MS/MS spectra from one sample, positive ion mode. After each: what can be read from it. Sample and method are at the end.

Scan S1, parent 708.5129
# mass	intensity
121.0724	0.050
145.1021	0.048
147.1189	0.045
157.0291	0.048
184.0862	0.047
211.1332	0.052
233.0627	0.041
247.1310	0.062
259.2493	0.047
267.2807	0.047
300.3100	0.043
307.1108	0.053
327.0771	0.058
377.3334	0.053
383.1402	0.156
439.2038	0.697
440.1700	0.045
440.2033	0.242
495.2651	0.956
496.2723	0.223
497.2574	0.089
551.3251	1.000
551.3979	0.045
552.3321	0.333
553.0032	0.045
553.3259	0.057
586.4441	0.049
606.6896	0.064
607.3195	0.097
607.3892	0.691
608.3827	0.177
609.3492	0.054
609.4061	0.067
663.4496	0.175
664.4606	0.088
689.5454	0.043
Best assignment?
No annotation. Observed at 9.9 min.

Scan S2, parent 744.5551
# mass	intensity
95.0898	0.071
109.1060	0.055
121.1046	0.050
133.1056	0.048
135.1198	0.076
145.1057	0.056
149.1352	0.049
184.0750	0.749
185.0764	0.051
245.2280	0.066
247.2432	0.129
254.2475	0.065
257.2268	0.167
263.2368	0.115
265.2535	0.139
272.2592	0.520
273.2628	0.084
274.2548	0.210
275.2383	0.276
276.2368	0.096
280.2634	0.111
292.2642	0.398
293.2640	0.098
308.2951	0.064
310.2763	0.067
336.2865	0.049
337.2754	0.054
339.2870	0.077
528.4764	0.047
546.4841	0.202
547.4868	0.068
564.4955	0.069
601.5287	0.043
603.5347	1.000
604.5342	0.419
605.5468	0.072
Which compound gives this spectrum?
Precursor ion composition C41H79NO8P+; no structure assigned. Observed at 7.9 min.
Fragment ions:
  604.5342 C38H70NO4+ loss of C3H9O4P
  603.5347 C39H71O4+ loss of C2H8NO4P
  337.2754 C21H37O3+
  310.2763 C19H36NO2+
  308.2951 C20H38NO+
  292.2642 C19H34NO+
  280.2634 C18H34NO+
  275.2383 C19H31O+
  274.2548 C19H32N+
  272.2592 C16H34NO2+
  265.2535 C18H33O+
  263.2368 C18H31O+
  257.2268 C19H29+
  254.2475 C16H32NO+
  247.2432 C18H31+
  245.2280 C18H29+
  184.0750 C5H15NO4P+

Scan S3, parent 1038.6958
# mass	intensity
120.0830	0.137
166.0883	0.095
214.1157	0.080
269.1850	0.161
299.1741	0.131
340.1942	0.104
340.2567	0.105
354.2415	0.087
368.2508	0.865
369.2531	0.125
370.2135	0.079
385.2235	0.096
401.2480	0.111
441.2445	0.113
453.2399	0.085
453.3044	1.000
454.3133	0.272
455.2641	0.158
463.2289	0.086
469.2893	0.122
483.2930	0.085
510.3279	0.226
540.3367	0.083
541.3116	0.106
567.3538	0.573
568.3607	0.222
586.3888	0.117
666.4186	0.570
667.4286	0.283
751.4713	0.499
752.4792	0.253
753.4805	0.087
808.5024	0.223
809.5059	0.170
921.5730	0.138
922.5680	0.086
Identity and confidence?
Ion C50H92N11O12+, likely [M+H]+ of C50H91N11O12; structure open. Likely class: Polypeptides. Confidence 0.93. Observed at 6.3 min.
Chance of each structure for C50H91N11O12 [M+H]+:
  48% CCCCCCCC(=O)NC(C)(C)C(=O)NCC(=O)NC(C(=O)NC(C)(C)C(=O)NCC(=O)NCC(=O)NC(C(=O)NC(C)(C)C(=O)NCC(=O)NC(C(=O)NC(CO)CC(C)C)C(C)CC)C(C)C)C(C)C
  52% none of these
Fragment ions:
  922.5680 C44H76N9O12+ loss of C6H16N2
  921.5730 C45H77N8O12+ loss of C5H15N3
  809.5059 C40H69N6O11+

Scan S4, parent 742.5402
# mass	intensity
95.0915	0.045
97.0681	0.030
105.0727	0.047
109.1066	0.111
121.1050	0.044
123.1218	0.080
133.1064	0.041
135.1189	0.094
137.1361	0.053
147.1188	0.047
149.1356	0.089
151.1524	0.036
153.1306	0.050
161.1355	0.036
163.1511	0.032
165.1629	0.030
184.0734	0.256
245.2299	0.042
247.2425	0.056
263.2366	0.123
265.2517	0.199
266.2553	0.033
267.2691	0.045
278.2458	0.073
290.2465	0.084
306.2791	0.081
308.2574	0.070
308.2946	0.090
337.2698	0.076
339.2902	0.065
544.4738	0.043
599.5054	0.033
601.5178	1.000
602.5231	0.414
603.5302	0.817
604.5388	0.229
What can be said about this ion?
Ion formula C41H77NO8P+; adduct and structure open. Likely class: Glycerophospholipids. Confidence 0.99. Observed at 8.2 min.
Fragment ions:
  544.4738 C35H62NO3+ loss of C6H15O5P
  339.2902 C21H39O3+
  308.2946 C20H38NO+
  306.2791 C20H36NO+
  267.2691 C18H35O+
  263.2366 C18H31O+
  247.2425 C18H31+
  184.0734 C5H15NO4P+

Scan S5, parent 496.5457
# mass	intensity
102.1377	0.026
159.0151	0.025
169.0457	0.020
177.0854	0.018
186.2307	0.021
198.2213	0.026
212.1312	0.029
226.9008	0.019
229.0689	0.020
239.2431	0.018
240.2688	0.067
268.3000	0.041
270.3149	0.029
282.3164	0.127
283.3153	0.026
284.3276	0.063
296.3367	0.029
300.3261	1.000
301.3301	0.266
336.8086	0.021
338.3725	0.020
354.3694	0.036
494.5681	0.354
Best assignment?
Ion formula C33H70NO+; adduct and structure open. Confidence 1.00. Observed at 11.9 min.
Fragment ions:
  300.3261 C19H42NO+ loss of C14H28
  282.3164 C19H40N+
  268.3000 C18H38N+
  240.2688 C16H34N+

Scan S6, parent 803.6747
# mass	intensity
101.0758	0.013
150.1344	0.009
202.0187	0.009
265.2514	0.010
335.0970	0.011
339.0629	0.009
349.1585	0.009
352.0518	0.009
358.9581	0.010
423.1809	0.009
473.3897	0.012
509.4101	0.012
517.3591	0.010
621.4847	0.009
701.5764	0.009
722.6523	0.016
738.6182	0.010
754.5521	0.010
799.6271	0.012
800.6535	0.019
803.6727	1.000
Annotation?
Unknown. Observed at 11.6 min.

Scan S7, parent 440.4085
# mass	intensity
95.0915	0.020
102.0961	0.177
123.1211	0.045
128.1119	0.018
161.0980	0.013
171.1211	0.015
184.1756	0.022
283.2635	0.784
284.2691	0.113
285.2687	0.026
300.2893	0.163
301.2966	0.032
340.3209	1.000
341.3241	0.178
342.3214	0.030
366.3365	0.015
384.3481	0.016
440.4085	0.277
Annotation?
Ion C27H54NO3+, likely [M+H]+ of C27H53NO3; structure open. Likely class: Fatty Acyls. Confidence 0.97. Observed at 6.7 min.
Chance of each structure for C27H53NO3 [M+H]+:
  21% CCCCCCCCCCCCCCCC(=O)OCCN1C(C)(C)CC(O)CC1(C)C (in silico)
  79% none of these
Fragment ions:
  440.4085 C27H54NO3+ (precursor)
  340.3209 C21H42NO2+ loss of C6H12O
  300.2893 C18H38NO2+ loss of C9H16O
  283.2635 C18H35O2+ loss of C9H19NO

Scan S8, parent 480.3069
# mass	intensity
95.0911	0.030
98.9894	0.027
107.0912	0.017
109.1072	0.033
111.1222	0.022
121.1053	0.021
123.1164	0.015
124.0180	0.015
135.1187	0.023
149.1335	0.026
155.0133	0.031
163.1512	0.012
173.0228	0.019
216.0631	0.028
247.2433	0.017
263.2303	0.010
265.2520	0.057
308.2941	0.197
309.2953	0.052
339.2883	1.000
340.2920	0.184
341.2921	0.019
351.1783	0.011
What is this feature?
Level 3: LPE 18:1 | C23H46NO7P | [M+H]+. Observed at 6.1 min.

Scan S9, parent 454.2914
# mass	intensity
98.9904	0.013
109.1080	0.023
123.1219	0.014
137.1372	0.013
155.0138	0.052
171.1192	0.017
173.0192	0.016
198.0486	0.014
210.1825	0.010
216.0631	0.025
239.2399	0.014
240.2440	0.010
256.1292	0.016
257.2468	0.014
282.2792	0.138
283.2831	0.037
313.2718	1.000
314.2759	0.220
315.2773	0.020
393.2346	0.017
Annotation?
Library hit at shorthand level: LPE 16:0 | C21H44NO7P | [M+H]+. Branching and the place of the chain on the backbone are not determined. Belongs to lysophosphatidylethanolamine. Observed at 6.0 min.
Fragment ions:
  282.2792 C18H36NO+ loss of C3H9O6P
  216.0631 C5H15NO6P+

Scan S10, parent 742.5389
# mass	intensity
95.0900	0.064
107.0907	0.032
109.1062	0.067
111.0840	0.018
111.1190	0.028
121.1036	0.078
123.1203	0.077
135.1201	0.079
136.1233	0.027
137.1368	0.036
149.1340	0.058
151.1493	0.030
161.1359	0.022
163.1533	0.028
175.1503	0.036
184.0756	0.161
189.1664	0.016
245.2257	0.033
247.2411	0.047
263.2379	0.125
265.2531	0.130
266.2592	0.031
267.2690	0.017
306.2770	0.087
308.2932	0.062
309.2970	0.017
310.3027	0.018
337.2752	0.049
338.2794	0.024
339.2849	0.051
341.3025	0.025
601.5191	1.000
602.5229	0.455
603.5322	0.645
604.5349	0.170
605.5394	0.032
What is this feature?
Ion formula C41H77NO8P+; adduct and structure open. Likely class: Glycerophospholipids. Confidence 0.99. Observed at 8.3 min.
Fragment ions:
  601.5191 C39H69O4+ loss of C2H8NO4P
  337.2752 C21H37O3+
  265.2531 C18H33O+
  263.2379 C18H31O+
  184.0756 C12H10NO+
  149.1340 C11H17+

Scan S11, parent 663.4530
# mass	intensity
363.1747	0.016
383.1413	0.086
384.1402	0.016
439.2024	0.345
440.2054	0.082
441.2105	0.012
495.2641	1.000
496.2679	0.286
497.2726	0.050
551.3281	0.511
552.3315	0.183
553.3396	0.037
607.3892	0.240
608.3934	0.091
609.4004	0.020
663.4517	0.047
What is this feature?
Neutral formula C42H63O4P ([M+H]+); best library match Tris(2,4-di-tert-butylphenyl)phosphate, SMILES CC(C)(C)c1ccc(OP(=O)(Oc2ccc(C(C)(C)C)cc2C(C)(C)C)Oc2ccc(C(C)(C)C)cc2C(C)(C)C)c(C(C)(C)C)c1. Regioisomers cannot be ruled out by MS2. Class: Organic acids and derivatives > Organic phosphoric acids and derivatives. Observed at 10.2 min.
Fragment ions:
  663.4517 C42H64O4P+ (precursor)
  551.3281 C34H48O4P+ loss of C8H16
  383.1413 C22H24O4P+

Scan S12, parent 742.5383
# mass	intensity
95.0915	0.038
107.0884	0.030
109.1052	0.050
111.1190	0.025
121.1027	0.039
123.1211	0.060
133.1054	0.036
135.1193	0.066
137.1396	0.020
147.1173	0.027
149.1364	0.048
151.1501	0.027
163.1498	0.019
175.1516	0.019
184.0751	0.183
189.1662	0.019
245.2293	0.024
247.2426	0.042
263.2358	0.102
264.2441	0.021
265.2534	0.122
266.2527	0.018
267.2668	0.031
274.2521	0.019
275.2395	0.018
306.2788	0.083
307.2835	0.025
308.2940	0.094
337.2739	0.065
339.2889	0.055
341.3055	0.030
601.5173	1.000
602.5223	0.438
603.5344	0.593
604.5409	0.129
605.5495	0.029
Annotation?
Ion formula C41H77NO8P+; adduct and structure open. Likely class: Glycerophospholipids. Confidence 0.99. Observed at 8.2 min.
Fragment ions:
  603.5344 C39H71O4+ loss of C2H6NO4P
  339.2889 C21H39O3+
  337.2739 C21H37O3+
  306.2788 C20H36NO+
  265.2534 C18H33O+
  247.2426 C18H31+
  184.0751 C5H15NO4P+

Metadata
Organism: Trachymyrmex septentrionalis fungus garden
MS platform: maXis
Time: day 0
Treatment: PBS control
Material: fungus garden
Extract: dichloromethane:methanol 2:1
Project: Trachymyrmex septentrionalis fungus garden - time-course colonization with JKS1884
